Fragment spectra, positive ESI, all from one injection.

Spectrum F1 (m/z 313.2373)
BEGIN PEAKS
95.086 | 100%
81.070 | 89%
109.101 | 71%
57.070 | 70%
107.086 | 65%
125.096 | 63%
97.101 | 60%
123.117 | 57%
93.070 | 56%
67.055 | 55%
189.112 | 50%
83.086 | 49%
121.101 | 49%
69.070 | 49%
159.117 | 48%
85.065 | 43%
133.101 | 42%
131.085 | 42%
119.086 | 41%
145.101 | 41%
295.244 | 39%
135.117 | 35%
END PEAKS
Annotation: Ion formula C18H33O4+; adduct and structure open. Retention 340 s.
Annotated peaks: 57.070: C4H9+ | 67.055: C5H7+ | 69.070: C5H9+ | 81.070: C6H9+ | 83.086: C6H11+ | 85.065: C5H9O+ | 93.070: C7H9+ | 95.086: C7H11+ | 97.101: C7H13+ | 107.086: C8H11+ | 109.101: C8H13+ | 119.086: C9H11+ | 125.096: C8H13O+ | 189.112: C9H17O4+

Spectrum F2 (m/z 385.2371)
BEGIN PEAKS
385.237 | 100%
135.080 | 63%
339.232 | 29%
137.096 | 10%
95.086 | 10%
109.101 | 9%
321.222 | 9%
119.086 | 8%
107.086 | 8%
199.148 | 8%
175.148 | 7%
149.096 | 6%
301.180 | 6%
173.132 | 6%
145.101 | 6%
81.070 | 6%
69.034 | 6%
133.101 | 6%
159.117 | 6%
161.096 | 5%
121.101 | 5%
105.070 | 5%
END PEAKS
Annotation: Ion formula C24H33O4+; adduct and structure open. Retention 341 s.
Annotated peaks: 69.034: C4H5O+ | 81.070: C6H9+ | 95.086: C7H11+ | 105.070: C8H9+ | 107.086: C8H11+ | 109.101: C8H13+ | 119.086: C9H11+ | 137.096: C9H13O+ | 149.096: C10H13O+ | 161.096: C11H13O+ | 175.148: C13H19+ | 199.148: C15H19+ | 301.180: C19H25O3+ (loss of C5H8O) | 321.222: C23H29O+ (loss of CH2O2 + H2O) | 339.232: C23H31O2+ (loss of CH2O2) | 385.237: precursor

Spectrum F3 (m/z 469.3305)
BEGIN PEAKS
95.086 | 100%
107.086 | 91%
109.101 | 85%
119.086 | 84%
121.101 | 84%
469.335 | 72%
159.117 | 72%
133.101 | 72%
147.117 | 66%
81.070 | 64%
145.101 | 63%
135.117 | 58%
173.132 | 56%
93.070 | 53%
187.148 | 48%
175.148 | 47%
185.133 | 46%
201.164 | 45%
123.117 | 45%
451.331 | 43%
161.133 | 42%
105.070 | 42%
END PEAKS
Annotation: [M+H]+ of C30H44O4; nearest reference CC1(C(=O)O)CCC2(C)CCC3(C)C(=C2C1)CC(=O)C1C2(C)CCC(=O)C(C)(C)C2CCC13C, or a close isomer. Retention 341 s.
Annotated peaks: 81.070: C6H9+ | 93.070: C7H9+ | 95.086: C7H11+ | 105.070: C8H9+ | 107.086: C8H11+ | 109.101: C8H13+ | 119.086: C9H11+ | 175.148: C13H19+ | 187.148: C14H19+ | 469.335: precursor

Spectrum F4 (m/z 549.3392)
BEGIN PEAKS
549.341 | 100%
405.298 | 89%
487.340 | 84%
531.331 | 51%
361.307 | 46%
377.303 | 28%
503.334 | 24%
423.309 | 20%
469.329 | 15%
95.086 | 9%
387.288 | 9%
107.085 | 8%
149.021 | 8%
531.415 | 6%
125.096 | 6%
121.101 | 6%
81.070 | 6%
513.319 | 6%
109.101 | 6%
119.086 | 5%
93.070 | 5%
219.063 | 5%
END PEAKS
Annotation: Ion C29H50NaO8+, likely [M+Na]+ of C29H50O8; structure open. Retention 342 s.
Annotated peaks: 81.070: C6H9+ | 93.070: C7H9+ | 95.086: C7H11+ | 107.085: C8H11+ | 109.101: C8H13+ | 119.086: C9H11+ | 125.096: C8H13O+ | 149.021: C6H6NaO3+ | 219.063: C10H12NaO4+ | 361.307: C22H42NaO2+ | 377.303: C22H42NaO3+ | 387.288: C23H40NaO3+ | 405.298: C23H42NaO4+ | 423.309: C23H44NaO5+ | 469.329: C28H46NaO4+ (loss of CH4O4) | 487.340: C28H48NaO5+ (loss of CH2O3) | 503.334: C28H48NaO6+ (loss of CH2O2) | 531.331: C29H48NaO7+ (loss of H2O) | 549.341: precursor

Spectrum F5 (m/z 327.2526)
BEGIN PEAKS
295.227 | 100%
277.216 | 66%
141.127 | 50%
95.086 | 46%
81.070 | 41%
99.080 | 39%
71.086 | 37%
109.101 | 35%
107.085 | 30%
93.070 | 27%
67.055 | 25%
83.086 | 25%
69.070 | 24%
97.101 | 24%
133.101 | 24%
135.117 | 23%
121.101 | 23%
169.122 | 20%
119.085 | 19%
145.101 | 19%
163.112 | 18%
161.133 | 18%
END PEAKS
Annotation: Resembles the [M+H-H2O]+ spectrum of FA 18:1;O methyl ester (m/z 295.2632); the precursor differs by +O2. That gives C19H35O4+. Treat the relationship as a lead only. Retention 343 s.
Annotated peaks: 67.055: C5H7+ | 69.070: C5H9+ | 71.086: C5H11+ | 81.070: C6H9+ | 83.086: C6H11+ | 93.070: C7H9+ | 95.086: C7H11+ | 97.101: C7H13+ | 107.085: C8H11+ | 109.101: C8H13+ | 119.085: C9H11+ | 169.122: C10H17O2+ | 277.216: C18H29O2+ (loss of CH6O2) | 295.227: C18H31O3+ (loss of CH4O)

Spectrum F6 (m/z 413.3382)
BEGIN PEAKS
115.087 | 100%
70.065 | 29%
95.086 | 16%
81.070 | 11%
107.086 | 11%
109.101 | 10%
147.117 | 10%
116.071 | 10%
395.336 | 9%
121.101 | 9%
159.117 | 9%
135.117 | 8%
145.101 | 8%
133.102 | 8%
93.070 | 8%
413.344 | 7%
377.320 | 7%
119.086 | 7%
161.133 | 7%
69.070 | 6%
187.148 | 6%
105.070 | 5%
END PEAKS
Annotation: Ion C23H45N2O4+, likely [M+H]+ of C23H44N2O4; structure open. Class: Carboxylic acids and derivatives. Retention 344 s.
Annotated peaks: 69.070: C5H9+ | 70.065: C4H8N+ | 81.070: C6H9+ | 93.070: C7H9+ | 95.086: C7H11+ | 105.070: C8H9+ | 107.086: C8H11+ | 109.101: C8H13+ | 115.087: C5H11N2O+ | 116.071: C5H10NO2+ | 119.086: C9H11+ | 187.148: C14H19+

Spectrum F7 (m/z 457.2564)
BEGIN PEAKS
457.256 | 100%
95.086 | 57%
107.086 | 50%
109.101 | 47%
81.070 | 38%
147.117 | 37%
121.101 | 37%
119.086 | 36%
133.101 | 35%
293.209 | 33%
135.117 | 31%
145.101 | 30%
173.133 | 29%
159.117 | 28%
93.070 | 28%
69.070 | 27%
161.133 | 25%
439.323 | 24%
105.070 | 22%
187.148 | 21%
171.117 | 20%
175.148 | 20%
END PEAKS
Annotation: Ion formula C27H37O6+; adduct and structure open. Retention 344 s.
Annotated peaks: 69.070: C5H9+ | 81.070: C6H9+ | 93.070: C7H9+ | 95.086: C7H11+ | 105.070: C8H9+ | 107.086: C8H11+ | 109.101: C8H13+ | 119.086: C9H11+ | 171.117: C13H15+ | 175.148: C13H19+ | 187.148: C14H19+ | 457.256: precursor

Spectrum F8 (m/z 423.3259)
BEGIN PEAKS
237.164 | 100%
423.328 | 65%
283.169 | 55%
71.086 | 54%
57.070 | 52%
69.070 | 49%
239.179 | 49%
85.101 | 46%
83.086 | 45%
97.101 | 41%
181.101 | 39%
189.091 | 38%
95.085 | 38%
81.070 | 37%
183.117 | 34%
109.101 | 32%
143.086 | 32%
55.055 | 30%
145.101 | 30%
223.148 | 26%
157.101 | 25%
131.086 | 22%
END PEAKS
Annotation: Ion C29H43O2+, likely [M+H-2H2O]+ of C29H46O4; structure open. Retention 348 s.
Annotated peaks: 55.055: C4H7+ | 57.070: C4H9+ | 69.070: C5H9+ | 71.086: C5H11+ | 81.070: C6H9+ | 83.086: C6H11+ | 85.101: C6H13+ | 95.085: C7H11+ | 97.101: C7H13+ | 109.101: C8H13+ | 143.086: C11H11+ | 181.101: C14H13+ | 183.117: C14H15+ | 189.091: C12H13O2+ | 223.148: C17H19+ | 237.164: C18H21+ | 239.179: C18H23+ | 283.169: C19H23O2+ | 423.328: precursor

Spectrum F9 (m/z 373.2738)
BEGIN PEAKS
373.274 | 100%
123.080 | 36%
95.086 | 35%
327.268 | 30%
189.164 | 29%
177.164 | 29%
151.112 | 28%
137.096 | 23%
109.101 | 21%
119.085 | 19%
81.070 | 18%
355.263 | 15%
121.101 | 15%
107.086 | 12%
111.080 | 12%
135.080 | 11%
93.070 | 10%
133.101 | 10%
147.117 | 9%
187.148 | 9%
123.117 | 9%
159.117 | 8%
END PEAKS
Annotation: Level 3: related to the [M+H]+ ion of Ursolic acid, CC1CCC2(C(=O)O)CCC3(C)C(=CCC4C5(C)CCC(O)C(C)(C)C5CCC43C)C2C1C, with -C6H12 (-84.0939 Da). Likely C24H36O3, observed as [M+H]+. The formula is firmer than the structure. Retention 349 s.
Annotated peaks: 81.070: C6H9+ | 93.070: C7H9+ | 95.086: C7H11+ | 107.086: C8H11+ | 109.101: C8H13+ | 111.080: C7H11O+ | 119.085: C9H11+ | 137.096: C9H13O+ | 177.164: C13H21+ | 187.148: C14H19+ | 189.164: C14H21+ | 327.268: C23H35O+ (loss of CH2O2) | 355.263: C24H35O2+ (loss of H2O) | 373.274: precursor

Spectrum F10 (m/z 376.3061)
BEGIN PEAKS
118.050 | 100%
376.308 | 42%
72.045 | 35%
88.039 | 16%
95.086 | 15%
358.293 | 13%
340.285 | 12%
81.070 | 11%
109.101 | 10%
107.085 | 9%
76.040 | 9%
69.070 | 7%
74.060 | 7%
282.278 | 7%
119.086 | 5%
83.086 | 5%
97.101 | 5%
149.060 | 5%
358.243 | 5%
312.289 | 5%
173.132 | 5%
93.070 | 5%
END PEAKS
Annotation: Ion formula C20H42NO5+; adduct and structure open. Class: Carboxylic acids and derivatives. Retention 351 s.
Annotated peaks: 69.070: C5H9+ | 72.045: C3H6NO+ | 74.060: C3H8NO+ | 76.040: C2H6NO2+ | 81.070: C6H9+ | 83.086: C6H11+ | 88.039: C3H6NO2+ | 93.070: C7H9+ | 95.086: C7H11+ | 97.101: C7H13+ | 107.085: C8H11+ | 109.101: C8H13+ | 118.050: C4H8NO3+ | 119.086: C9H11+ | 149.060: C9H9O2+ | 282.278: C18H36NO+ (loss of C2H6O4) | 312.289: C19H38NO2+ (loss of CH2O2 + H2O) | 340.285: C20H38NO3+ (loss of 2 H2O) | 376.308: precursor

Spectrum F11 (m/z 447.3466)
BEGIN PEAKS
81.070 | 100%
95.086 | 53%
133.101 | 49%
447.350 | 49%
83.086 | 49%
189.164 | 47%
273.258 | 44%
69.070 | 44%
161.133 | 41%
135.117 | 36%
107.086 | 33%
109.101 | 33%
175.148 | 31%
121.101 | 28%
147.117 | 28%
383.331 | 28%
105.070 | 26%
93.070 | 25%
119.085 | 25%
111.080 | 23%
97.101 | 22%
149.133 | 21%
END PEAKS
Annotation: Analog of Panaxatriol (CC1(C)CCCC(C)(C2CCC3(C)C2C(O)CC2C4(C)CCC(O)C(C)(C)C4C(O)CC23C)O1); mass difference -30.0470, -C2H6. That gives C28H46O4 ([M+H]+). Treat the relationship as a lead only. Retention 351 s.
Annotated peaks: 69.070: C5H9+ | 81.070: C6H9+ | 83.086: C6H11+ | 93.070: C7H9+ | 95.086: C7H11+ | 105.070: C8H9+ | 107.086: C8H11+ | 109.101: C8H13+ | 111.080: C7H11O+ | 119.085: C9H11+ | 149.133: C11H17+ | 175.148: C13H19+ | 189.164: C14H21+ | 447.350: precursor

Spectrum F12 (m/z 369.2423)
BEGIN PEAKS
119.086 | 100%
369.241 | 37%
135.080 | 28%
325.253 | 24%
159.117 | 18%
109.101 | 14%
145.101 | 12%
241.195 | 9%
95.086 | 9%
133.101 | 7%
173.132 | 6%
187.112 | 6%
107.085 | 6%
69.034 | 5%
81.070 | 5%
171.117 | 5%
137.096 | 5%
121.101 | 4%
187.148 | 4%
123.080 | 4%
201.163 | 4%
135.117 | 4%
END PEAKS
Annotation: Ion formula C24H33O3+; adduct and structure open. Retention 352 s.
Annotated peaks: 69.034: C4H5O+ | 81.070: C6H9+ | 95.086: C7H11+ | 107.085: C8H11+ | 109.101: C8H13+ | 119.086: C9H11+ | 137.096: C9H13O+ | 171.117: C13H15+ | 187.112: C13H15O+ | 187.148: C14H19+ | 241.195: C18H25+ | 325.253: C23H33O+ (loss of CO2) | 369.241: precursor

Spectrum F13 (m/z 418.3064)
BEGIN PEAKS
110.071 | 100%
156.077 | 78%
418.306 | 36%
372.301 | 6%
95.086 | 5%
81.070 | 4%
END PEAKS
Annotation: Ion C24H40N3O3+, likely [M+H]+ of C24H39N3O3; structure open. Class: Carboxylic acids and derivatives. Retention 354 s.
Annotated peaks: 95.086: C7H11+ | 110.071: C5H8N3+ | 156.077: C6H10N3O2+ | 372.301: C23H38N3O+ (loss of CH2O2) | 418.306: precursor

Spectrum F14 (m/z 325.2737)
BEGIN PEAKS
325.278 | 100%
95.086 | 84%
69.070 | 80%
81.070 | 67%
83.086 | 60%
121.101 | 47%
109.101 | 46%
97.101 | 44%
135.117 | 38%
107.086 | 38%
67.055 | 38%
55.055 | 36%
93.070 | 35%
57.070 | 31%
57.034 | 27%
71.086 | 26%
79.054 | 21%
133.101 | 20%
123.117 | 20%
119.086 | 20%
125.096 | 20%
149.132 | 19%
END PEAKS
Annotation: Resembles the [M+H-H2O]+ spectrum of FA 18:1;O2 (m/z 297.2424); the precursor differs by +C2H4. Ion formula C20H37O3+. Reads as C2H4 more (chain two carbons longer, or two methyls). The link is tentative. Retention 356 s.
Annotated peaks: 55.055: C4H7+ | 57.034: C3H5O+ | 57.070: C4H9+ | 67.055: C5H7+ | 69.070: C5H9+ | 71.086: C5H11+ | 79.054: C6H7+ | 81.070: C6H9+ | 83.086: C6H11+ | 93.070: C7H9+ | 95.086: C7H11+ | 97.101: C7H13+ | 107.086: C8H11+ | 109.101: C8H13+ | 119.086: C9H11+ | 125.096: C8H13O+ | 149.132: C11H17+

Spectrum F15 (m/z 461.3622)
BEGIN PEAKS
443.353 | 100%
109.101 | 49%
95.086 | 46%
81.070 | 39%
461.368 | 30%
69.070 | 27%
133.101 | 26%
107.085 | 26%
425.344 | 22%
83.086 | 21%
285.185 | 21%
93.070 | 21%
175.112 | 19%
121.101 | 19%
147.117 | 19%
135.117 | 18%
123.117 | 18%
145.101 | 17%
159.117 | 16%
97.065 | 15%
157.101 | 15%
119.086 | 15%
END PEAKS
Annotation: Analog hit: Panaxatriol | CC1(C)CCCC(C)(C2CCC3(C)C2C(O)CC2C4(C)CCC(O)C(C)(C)C4C(O)CC23C)O1 | [M+H-H2O]+ | delta +1.9793 | +O -CH2. That gives C29H49O4+. The link is tentative. Retention 358 s.
Annotated peaks: 69.070: C5H9+ | 81.070: C6H9+ | 83.086: C6H11+ | 93.070: C7H9+ | 95.086: C7H11+ | 97.065: C6H9O+ | 107.085: C8H11+ | 109.101: C8H13+ | 119.086: C9H11+ | 175.112: C12H15O+ | 443.353: C29H47O3+ (loss of H2O) | 461.368: precursor

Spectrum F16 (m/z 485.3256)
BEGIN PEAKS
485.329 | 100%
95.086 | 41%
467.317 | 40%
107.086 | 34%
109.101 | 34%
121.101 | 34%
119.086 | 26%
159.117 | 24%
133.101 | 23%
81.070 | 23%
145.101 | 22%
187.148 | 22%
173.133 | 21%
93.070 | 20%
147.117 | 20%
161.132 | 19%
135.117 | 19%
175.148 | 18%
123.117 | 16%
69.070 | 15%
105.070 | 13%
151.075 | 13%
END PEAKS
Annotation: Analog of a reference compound (CC1(C(=O)O)CCC2(C)CCC3(C)C(=C2C1)CC(=O)C1C2(C)CCC(=O)C(C)(C)C2CCC13C); mass difference +15.9949, +O. So [M+H]+ of C30H44O5. Probably an extra oxygen (hydroxylated or oxidized form); the site is not known. The scaffold is a hypothesis. Retention 359 s.
Annotated peaks: 69.070: C5H9+ | 81.070: C6H9+ | 93.070: C7H9+ | 95.086: C7H11+ | 105.070: C8H9+ | 107.086: C8H11+ | 109.101: C8H13+ | 119.086: C9H11+ | 151.075: C9H11O2+ | 175.148: C13H19+ | 187.148: C14H19+ | 467.317: C30H43O4+ (loss of H2O) | 485.329: precursor

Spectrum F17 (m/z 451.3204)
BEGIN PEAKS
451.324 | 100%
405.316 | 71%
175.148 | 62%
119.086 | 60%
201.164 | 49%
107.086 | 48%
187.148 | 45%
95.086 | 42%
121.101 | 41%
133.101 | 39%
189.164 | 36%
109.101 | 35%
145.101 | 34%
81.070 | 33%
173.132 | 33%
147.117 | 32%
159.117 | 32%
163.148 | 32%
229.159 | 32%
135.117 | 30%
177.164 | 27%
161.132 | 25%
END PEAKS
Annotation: Formula C30H42O3, ion [M+H]+. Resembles Dysolenticin B (O=C1CCC2(C)C3CCC4(C)C(C5=CC(C=C(C)C)OC5=O)CCC4(C)C3=CCC2C1(C)C) but not peak for peak; possibly an isomer. Class: Lipids and lipid-like molecules / Prenol lipids. Retention 364 s.
Annotated peaks: 107.086: C8H11+ | 119.086: C9H11+ | 163.148: C12H19+ | 175.148: C13H19+ | 177.164: C13H21+ | 187.148: C14H19+ | 189.164: C14H21+ | 201.164: C15H21+ | 229.159: C16H21O+ | 405.316: C29H41O+ (loss of CH2O2) | 451.324: precursor

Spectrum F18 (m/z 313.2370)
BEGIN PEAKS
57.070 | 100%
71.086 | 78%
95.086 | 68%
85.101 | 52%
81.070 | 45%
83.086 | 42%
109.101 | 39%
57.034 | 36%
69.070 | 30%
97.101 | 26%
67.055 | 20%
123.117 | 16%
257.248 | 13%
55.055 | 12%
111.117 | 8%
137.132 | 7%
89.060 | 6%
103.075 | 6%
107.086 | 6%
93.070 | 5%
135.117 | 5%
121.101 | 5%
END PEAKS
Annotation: Ion formula C18H33O4+; adduct and structure open. Retention 365 s.
Annotated peaks: 55.055: C4H7+ | 57.034: C3H5O+ | 57.070: C4H9+ | 67.055: C5H7+ | 69.070: C5H9+ | 71.086: C5H11+ | 81.070: C6H9+ | 83.086: C6H11+ | 85.101: C6H13+ | 93.070: C7H9+ | 95.086: C7H11+ | 97.101: C7H13+ | 103.075: C5H11O2+ | 107.086: C8H11+ | 109.101: C8H13+ | 111.117: C8H15+ | 137.132: C10H17+ | 257.248: C16H33O2+ (loss of C2O2)

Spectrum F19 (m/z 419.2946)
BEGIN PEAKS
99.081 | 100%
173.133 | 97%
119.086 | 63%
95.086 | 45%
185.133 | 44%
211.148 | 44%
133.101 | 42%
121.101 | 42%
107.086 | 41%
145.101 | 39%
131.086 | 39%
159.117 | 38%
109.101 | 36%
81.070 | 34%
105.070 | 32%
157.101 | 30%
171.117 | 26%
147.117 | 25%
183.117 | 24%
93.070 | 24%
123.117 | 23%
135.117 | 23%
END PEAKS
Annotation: Ion formula probably C29H39O2+. Retention 368 s.
Annotated peaks: 81.070: C6H9+ | 93.070: C7H9+ | 95.086: C7H11+ | 99.081: C6H11O+ | 105.070: C8H9+ | 107.086: C8H11+ | 109.101: C8H13+ | 119.086: C9H11+ | 171.117: C13H15+ | 183.117: C14H15+ | 185.133: C14H17+ | 211.148: C16H19+

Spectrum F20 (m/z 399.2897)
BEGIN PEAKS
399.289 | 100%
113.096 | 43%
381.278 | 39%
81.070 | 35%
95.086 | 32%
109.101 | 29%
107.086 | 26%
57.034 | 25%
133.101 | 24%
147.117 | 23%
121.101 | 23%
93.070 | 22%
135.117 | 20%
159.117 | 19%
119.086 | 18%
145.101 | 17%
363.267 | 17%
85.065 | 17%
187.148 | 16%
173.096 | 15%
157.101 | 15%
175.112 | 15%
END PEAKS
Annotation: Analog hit: enoxolone | CC1(C(=O)O)CCC2(C)CCC3(C)C(=CC(=O)C4C5(C)CCC(O)C(C)(C)C5CCC43C)C2C1 | [M+H-H2O]+ | delta -54.0470 | -C4H6. Ion formula C26H39O3+. The formula is firmer than the structure. Retention 370 s.
Annotated peaks: 81.070: C6H9+ | 93.070: C7H9+ | 95.086: C7H11+ | 107.086: C8H11+ | 109.101: C8H13+ | 119.086: C9H11+ | 175.112: C12H15O+ | 187.148: C14H19+ | 381.278: C26H37O2+ (loss of H2O) | 399.289: precursor

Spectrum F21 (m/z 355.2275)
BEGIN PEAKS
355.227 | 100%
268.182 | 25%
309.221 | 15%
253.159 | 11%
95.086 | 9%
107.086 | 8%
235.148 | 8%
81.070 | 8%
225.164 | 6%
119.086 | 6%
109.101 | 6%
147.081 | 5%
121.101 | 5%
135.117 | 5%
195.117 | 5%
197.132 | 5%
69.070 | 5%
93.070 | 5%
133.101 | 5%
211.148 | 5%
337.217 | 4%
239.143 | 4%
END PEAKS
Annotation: Ion formula probably C23H31O3+. Retention 370 s.
Annotated peaks: 69.070: C5H9+ | 81.070: C6H9+ | 93.070: C7H9+ | 95.086: C7H11+ | 107.086: C8H11+ | 109.101: C8H13+ | 119.086: C9H11+ | 147.081: C10H11O+ | 195.117: C15H15+ | 197.132: C15H17+ | 211.148: C16H19+ | 225.164: C17H21+ | 235.148: C18H19+ | 239.143: C17H19O+ | 253.159: C18H21O+ | 268.182: C19H24O+• | 309.221: C22H29O+ (loss of CH2O2) | 337.217: C23H29O2+ (loss of H2O) | 355.227: precursor

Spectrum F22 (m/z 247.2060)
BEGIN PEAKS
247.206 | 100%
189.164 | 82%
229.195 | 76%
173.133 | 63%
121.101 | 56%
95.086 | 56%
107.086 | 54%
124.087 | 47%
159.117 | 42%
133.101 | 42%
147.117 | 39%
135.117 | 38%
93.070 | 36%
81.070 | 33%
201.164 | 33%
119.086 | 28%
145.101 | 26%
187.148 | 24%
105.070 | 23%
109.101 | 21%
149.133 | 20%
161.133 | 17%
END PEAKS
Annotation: Ion formula C17H27O+; adduct and structure open. Retention 373 s.
Annotated peaks: 81.070: C6H9+ | 93.070: C7H9+ | 95.086: C7H11+ | 105.070: C8H9+ | 107.086: C8H11+ | 109.101: C8H13+ | 119.086: C9H11+ | 149.133: C11H17+ (loss of C6H10O) | 187.148: C14H19+ (loss of C3H8O) | 189.164: C14H21+ (loss of C3H6O) | 201.164: C15H21+ (loss of C2H6O) | 229.195: C17H25+ (loss of H2O) | 247.206: precursor

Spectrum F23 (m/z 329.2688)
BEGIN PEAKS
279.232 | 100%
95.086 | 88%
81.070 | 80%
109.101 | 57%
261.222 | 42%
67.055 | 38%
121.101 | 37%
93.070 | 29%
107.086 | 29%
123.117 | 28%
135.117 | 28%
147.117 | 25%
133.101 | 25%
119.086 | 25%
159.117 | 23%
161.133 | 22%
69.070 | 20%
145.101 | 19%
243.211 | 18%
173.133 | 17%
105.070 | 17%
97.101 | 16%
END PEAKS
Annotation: Level 3: related to the [M+H]+ ion of 8-hydroxy-8-(3-octyloxiran-2-yl)octanoic acid, CCCCCCCCC1OC1C(O)CCCCCCC(=O)O, with +CH2 (+14.0157 Da). Likely C19H36O4, observed as [M+H]+. The link is tentative. Retention 375 s.
Annotated peaks: 81.070: C6H9+ | 93.070: C7H9+ | 95.086: C7H11+ | 97.101: C7H13+ | 105.070: C8H9+ | 107.086: C8H11+ | 109.101: C8H13+ | 119.086: C9H11+ | 243.211: C18H27+ (loss of CH10O4) | 261.222: C18H29O+ (loss of CH8O3) | 279.232: C18H31O2+ (loss of CH6O2)

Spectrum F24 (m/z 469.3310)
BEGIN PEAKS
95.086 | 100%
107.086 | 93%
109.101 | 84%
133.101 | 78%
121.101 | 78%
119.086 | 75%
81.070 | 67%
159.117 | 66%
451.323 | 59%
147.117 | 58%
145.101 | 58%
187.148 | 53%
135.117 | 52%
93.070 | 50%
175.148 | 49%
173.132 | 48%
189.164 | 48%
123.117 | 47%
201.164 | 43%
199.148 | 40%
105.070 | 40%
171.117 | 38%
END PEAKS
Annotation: [M+H]+ of C30H44O4; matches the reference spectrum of CC1(C(=O)O)CCC2(C)CCC3(C)C(=C2C1)CC(=O)C1C2(C)CCC(=O)C(C)(C)C2CCC13C. Retention 377 s.
Annotated peaks: 81.070: C6H9+ | 93.070: C7H9+ | 95.086: C7H11+ | 105.070: C8H9+ | 107.086: C8H11+ | 109.101: C8H13+ | 119.086: C9H11+ | 171.117: C13H15+ | 175.148: C13H19+ | 187.148: C14H19+ | 189.164: C14H21+ | 199.148: C15H19+

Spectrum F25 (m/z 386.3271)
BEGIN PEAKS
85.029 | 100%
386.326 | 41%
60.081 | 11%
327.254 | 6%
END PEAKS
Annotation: [M+H]+ of CAR 15:0, C22H43NO4 (rule-based lipid annotation). Retention 385 s.
Annotated peaks: 60.081: C3H10N+ | 85.029: C4H5O2+ | 327.254: C19H35O4+ (loss of C3H9N) | 386.326: precursor

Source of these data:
Source given for the study: environmental samples
MS platform: Q Exactive
Study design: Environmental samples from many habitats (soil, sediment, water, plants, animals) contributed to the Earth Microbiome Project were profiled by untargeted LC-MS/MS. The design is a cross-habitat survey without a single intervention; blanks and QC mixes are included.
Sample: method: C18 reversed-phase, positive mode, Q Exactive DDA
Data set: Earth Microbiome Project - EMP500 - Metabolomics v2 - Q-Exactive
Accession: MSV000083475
